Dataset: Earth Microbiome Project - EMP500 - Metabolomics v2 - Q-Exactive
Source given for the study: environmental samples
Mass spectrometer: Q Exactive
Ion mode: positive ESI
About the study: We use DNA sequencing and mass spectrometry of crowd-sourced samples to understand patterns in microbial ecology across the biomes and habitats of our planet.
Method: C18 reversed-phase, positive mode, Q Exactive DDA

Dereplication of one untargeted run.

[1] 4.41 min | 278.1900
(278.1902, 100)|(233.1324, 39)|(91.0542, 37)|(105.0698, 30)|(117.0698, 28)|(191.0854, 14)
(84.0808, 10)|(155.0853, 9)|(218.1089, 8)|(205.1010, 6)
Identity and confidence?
[M+H]+ of Amitriptyline (C20H23N); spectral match. CN(C)CCC=C1c2ccccc2CCc2ccccc21. (Benzenoids > Dibenzocycloheptenes).
Annotated peaks: 84.0808: C5H10N+; 91.0542: C7H7+ benzyl/tropylium; 105.0698: C8H9+; 117.0698: C9H9+; 155.0853: C12H11+; 191.0854: C15H11+; 205.1010: C16H13+ from *C=C1c2ccccc2CCc2ccccc21; 218.1089: C17H14+•; 233.1324: C18H17+; 278.1902: precursor

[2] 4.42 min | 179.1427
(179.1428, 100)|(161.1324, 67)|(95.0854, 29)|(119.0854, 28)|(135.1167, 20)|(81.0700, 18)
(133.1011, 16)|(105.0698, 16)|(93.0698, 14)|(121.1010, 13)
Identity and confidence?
Level 3: related to the [M+H-2H2O]+ ion of 10-Hydroxydecanoic acid, O=C(O)CCCCCCCCCO, with +C2H2 (+26.0157 Da). Ion formula C12H19O+. Reads as C2H2 more (two carbons and a double bond). The link is tentative.
Annotated peaks: 81.0700: C6H9+; 93.0698: C7H9+; 95.0854: C7H11+; 105.0698: C8H9+; 119.0854: C9H11+; 121.1010: C9H13+; 133.1011: C10H13+; 135.1167: C10H15+; 161.1324: C12H17+; 179.1428: precursor

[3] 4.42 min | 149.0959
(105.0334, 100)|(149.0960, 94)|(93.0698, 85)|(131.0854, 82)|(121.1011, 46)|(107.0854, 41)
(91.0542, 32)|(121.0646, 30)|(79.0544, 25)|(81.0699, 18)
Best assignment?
The ion is C10H13O+.
Annotated peaks: 79.0544: C6H7+; 81.0699: C6H9+; 91.0542: C7H7+; 93.0698: C7H9+; 105.0334: C7H5O+; 107.0854: C8H11+; 121.0646: C8H9O+; 121.1011: C9H13+; 131.0854: C10H11+; 149.0960: precursor

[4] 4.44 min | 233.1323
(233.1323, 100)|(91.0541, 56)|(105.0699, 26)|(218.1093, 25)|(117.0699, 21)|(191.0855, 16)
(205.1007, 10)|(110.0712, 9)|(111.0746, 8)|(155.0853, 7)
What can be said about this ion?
The ion is C18H17+.
Annotated peaks: 91.0541: C7H7+; 105.0699: C8H9+; 117.0699: C9H9+; 155.0853: C12H11+; 191.0855: C15H11+; 205.1007: C16H13+; 218.1093: C17H14+•; 233.1323: precursor

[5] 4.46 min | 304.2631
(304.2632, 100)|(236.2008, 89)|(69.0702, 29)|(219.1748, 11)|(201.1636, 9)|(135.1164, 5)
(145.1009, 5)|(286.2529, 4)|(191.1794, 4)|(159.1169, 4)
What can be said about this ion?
Likely formula C20H33NO ([M+H]+, ion C20H34NO+).
Annotated peaks: 69.0702: C5H9+; 135.1164: C10H15+; 145.1009: C11H13+; 159.1169: C12H15+; 191.1794: C14H23+; 201.1636: C15H21+; 219.1748: C15H23O+; 236.2008: C15H26NO+; 286.2529: C20H32N+; 304.2632: precursor

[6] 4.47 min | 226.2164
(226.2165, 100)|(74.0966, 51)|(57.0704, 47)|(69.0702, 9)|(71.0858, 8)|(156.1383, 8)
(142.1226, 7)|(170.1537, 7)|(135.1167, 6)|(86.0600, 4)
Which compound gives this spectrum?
The ion is C14H28NO+. Class: Fatty Acyls.
Annotated peaks: 57.0704: C4H9+; 69.0702: C5H9+; 71.0858: C5H11+; 74.0966: C4H12N+; 86.0600: C4H8NO+; 142.1226: C8H16NO+; 156.1383: C9H18NO+; 170.1537: C10H20NO+; 226.2165: precursor

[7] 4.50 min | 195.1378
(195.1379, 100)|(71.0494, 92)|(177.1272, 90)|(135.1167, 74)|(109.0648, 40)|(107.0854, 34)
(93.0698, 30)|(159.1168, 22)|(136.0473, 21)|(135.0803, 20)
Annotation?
The ion is C12H19O2+. Class: Lactones.
Annotated peaks: 71.0494: C4H7O+; 93.0698: C7H9+; 107.0854: C8H11+; 109.0648: C7H9O+; 135.0803: C9H11O+; 135.1167: C10H15+; 159.1168: C12H15+; 177.1272: C12H17O+; 195.1379: precursor

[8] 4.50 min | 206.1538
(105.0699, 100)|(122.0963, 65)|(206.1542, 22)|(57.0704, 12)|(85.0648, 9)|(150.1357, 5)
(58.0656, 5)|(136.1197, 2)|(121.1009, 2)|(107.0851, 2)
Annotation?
Likely formula C13H19NO ([M+H]+, ion C13H20NO+). Class: Fatty Acyls.
Annotated peaks: 57.0704: C4H9+; 58.0656: C3H8N+; 85.0648: C5H9O+; 105.0699: C8H9+; 122.0963: C8H12N+; 206.1542: precursor
Possible structures for C13H19NO [M+H]+ (probability): N-(2-phenylethyl)pentanamide, CCCCC(=O)NCCc1ccccc1: 19%; 3-methyl-n-(2-phenylethyl)butanamide, CC(C)CC(=O)NCCc1ccccc1: 19%; 2-Methylbutyric acid 2-phenylethylamide, CCC(C)C(=O)NCCc1ccccc1: 3%; other: 59%

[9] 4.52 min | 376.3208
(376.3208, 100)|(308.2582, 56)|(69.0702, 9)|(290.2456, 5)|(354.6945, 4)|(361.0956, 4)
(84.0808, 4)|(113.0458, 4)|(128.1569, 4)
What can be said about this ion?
The ion is C24H42NO2+.
Annotated peaks: 69.0702: C5H9+; 84.0808: C5H10N+; 308.2582: C19H34NO2+; 376.3208: precursor

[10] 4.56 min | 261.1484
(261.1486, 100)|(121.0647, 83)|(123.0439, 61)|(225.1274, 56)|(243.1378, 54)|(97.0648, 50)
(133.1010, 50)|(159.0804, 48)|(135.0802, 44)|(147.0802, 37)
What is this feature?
The ion is C16H21O3+.
Annotated peaks: 97.0648: C6H9O+; 121.0647: C8H9O+; 123.0439: C7H7O2+; 133.1010: C10H13+; 135.0802: C9H11O+; 147.0802: C10H11O+; 159.0804: C11H11O+; 225.1274: C16H17O+; 243.1378: C16H19O2+; 261.1486: precursor

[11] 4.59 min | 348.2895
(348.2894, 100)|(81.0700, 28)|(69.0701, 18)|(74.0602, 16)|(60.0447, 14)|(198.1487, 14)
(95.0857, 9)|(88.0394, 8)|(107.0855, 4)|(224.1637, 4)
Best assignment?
The ion is C22H38NO2+.
Annotated peaks: 60.0447: C2H6NO+; 69.0701: C5H9+; 74.0602: C3H8NO+; 81.0700: C6H9+; 88.0394: C3H6NO2+; 95.0857: C7H11+; 107.0855: C8H11+; 198.1487: C11H20NO2+; 224.1637: C13H22NO2+; 348.2894: precursor

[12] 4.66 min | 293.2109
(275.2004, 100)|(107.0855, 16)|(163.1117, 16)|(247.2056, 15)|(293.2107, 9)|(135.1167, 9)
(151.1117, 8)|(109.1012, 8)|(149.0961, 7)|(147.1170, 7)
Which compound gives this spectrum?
The ion is C18H29O3+.
Annotated peaks: 107.0855: C8H11+; 109.1012: C8H13+; 135.1167: C10H15+; 147.1170: C11H15+; 149.0961: C10H13O+; 151.1117: C10H15O+; 163.1117: C11H15O+; 247.2056: C17H27O+; 275.2004: C18H27O2+; 293.2107: precursor

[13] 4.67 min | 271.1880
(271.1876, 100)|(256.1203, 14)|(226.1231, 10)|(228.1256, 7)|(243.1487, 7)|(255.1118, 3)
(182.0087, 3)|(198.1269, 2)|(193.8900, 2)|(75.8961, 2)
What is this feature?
No annotation.

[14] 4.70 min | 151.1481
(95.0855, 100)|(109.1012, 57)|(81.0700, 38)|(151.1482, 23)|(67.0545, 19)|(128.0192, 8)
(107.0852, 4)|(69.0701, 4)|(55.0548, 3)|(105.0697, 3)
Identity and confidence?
The ion is C11H19+.
Annotated peaks: 67.0545: C5H7+; 81.0700: C6H9+; 95.0855: C7H11+; 109.1012: C8H13+; 151.1482: precursor

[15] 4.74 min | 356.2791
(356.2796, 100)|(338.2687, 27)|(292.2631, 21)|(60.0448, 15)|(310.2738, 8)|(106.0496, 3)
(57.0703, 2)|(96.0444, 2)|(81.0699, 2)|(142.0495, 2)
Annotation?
The ion is C20H38NO4+.
Annotated peaks: 57.0703: C4H9+; 60.0448: C2H6NO+; 81.0699: C6H9+; 96.0444: C5H6NO+; 106.0496: C3H8NO3+; 142.0495: C6H8NO3+; 292.2631: C19H34NO+; 310.2738: C19H36NO2+; 338.2687: C20H36NO3+; 356.2796: precursor

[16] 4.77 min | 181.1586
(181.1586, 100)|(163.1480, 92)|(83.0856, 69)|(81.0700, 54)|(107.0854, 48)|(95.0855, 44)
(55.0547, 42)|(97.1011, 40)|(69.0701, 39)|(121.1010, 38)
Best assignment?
The ion is C12H21O+.
Annotated peaks: 55.0547: C4H7+; 69.0701: C5H9+; 81.0700: C6H9+; 83.0856: C6H11+; 95.0855: C7H11+; 97.1011: C7H13+; 107.0854: C8H11+; 121.1010: C9H13+; 163.1480: C12H19+; 181.1586: precursor

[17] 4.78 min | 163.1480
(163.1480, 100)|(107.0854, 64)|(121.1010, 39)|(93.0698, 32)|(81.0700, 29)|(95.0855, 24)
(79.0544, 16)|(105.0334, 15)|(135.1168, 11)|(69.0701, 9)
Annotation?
The ion is C12H19+.
Annotated peaks: 69.0701: C5H9+; 79.0544: C6H7+; 81.0700: C6H9+; 93.0698: C7H9+; 95.0855: C7H11+; 107.0854: C8H11+; 121.1010: C9H13+; 135.1168: C10H15+; 163.1480: precursor

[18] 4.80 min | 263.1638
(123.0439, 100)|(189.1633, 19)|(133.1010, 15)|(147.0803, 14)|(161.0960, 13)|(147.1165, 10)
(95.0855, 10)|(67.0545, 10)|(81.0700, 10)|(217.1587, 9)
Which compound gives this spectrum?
The ion is C16H23O3+.
Annotated peaks: 67.0545: C5H7+; 81.0700: C6H9+; 95.0855: C7H11+; 123.0439: C7H7O2+; 133.1010: C10H13+; 147.0803: C10H11O+; 147.1165: C11H15+; 161.0960: C11H13O+; 189.1633: C14H21+; 217.1587: C15H21O+

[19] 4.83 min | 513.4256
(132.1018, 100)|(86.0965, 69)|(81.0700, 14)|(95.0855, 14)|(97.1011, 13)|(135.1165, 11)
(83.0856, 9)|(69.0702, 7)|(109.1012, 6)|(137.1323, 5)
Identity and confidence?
The ion is C29H57N2O5+. Class: Carboxylic acids and derivatives.
Annotated peaks: 69.0702: C5H9+; 81.0700: C6H9+; 83.0856: C6H11+; 86.0965: C5H12N+; 95.0855: C7H11+; 97.1011: C7H13+; 109.1012: C8H13+; 132.1018: C6H14NO2+; 135.1165: C10H15+; 137.1323: C10H17+

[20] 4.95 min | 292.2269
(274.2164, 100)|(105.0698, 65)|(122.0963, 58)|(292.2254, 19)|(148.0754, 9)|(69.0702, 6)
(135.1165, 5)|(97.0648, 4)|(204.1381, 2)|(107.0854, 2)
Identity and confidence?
Likely formula C18H29NO2 ([M+H]+, ion C18H30NO2+). Class: Fatty Acyls.
Annotated peaks: 69.0702: C5H9+; 105.0698: C8H9+; 122.0963: C8H12N+; 135.1165: C10H15+; 148.0754: C9H10NO+; 274.2164: C18H28NO+; 292.2254: precursor
